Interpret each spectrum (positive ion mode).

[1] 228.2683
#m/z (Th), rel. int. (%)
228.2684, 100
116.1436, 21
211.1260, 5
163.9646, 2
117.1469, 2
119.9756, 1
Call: Ion formula C15H34N+; adduct and structure open. Class: Organonitrogen compounds. Retention time: 407 s.
Peaks: 228.2684 C15H34N+ (precursor); 116.1436 C7H18N+

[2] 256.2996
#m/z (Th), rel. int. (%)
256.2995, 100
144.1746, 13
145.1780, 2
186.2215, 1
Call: Ion formula C17H38N+; adduct and structure open. Retention time: 410 s.
Peaks: 256.2995 C17H38N+ (precursor); 186.2215 C12H28N+; 144.1746 C9H22N+

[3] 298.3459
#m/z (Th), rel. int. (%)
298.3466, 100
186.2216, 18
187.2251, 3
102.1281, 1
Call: Ion formula C20H44N+; adduct and structure open. Retention time: 412 s.
Peaks: 298.3466 C20H44N+ (precursor); 186.2216 C12H28N+; 102.1281 C6H16N+

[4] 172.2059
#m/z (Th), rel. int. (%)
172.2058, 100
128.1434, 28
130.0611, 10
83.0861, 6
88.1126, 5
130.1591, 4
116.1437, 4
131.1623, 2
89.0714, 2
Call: C11H26N+; most likely C11H25N as [M+H]+. No structure assigned. Class: Organonitrogen compounds. Retention time: 412 s.
Peaks: 172.2058 C11H26N+ (precursor); 130.1591 C8H20N+; 128.1434 C8H18N+; 116.1437 C7H18N+; 88.1126 C5H14N+; 83.0861 C6H11+

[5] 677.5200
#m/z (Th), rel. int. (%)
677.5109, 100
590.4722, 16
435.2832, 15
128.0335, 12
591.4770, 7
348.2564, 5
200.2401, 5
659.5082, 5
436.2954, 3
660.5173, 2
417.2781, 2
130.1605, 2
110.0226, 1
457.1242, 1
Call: No confident match or formula. Retention time: 413 s.

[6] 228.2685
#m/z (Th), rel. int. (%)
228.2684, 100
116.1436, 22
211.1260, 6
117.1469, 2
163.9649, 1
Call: Ion formula C15H34N+; adduct and structure open. Retention time: 413 s.
Peaks: 228.2684 C15H34N+ (precursor); 116.1436 C7H18N+

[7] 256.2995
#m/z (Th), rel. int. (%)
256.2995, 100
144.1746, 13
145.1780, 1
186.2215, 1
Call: Ion formula C17H38N+; adduct and structure open. Retention time: 415 s.
Peaks: 256.2995 C17H38N+ (precursor); 186.2215 C12H28N+; 144.1746 C9H22N+

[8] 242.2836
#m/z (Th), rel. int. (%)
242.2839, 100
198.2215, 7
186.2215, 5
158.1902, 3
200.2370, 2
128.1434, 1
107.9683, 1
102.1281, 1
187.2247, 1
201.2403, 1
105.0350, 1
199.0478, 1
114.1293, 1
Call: Ion formula C16H36N+; adduct and structure open. Retention time: 416 s.
Peaks: 242.2839 C16H36N+ (precursor); 200.2370 C13H30N+; 198.2215 C13H28N+; 186.2215 C12H28N+; 158.1902 C10H24N+; 128.1434 C8H18N+; 102.1281 C6H16N+

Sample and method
Study organism: Homo sapiens
Acquired on: Q Exactive
Preparation in this study: Soil swab extracts analysed by LC-MS/MS on a Q Exactive; injection blanks and an extraction blank included.
Study design: Soil collected beneath the left hip of two human corpses in a forensic decomposition study was sampled at multiple time points after placement. The design follows soil metabolite changes over days of decomposition, including before and after rupture.
Treatment: corpse decomposition
Health: post rupture
Time: 10 days since placement
Material: soil beneath corpse left hip
Setting: pine forest
Study: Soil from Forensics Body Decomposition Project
Keywords: Corpse, Swab, Decomposition
MassIVE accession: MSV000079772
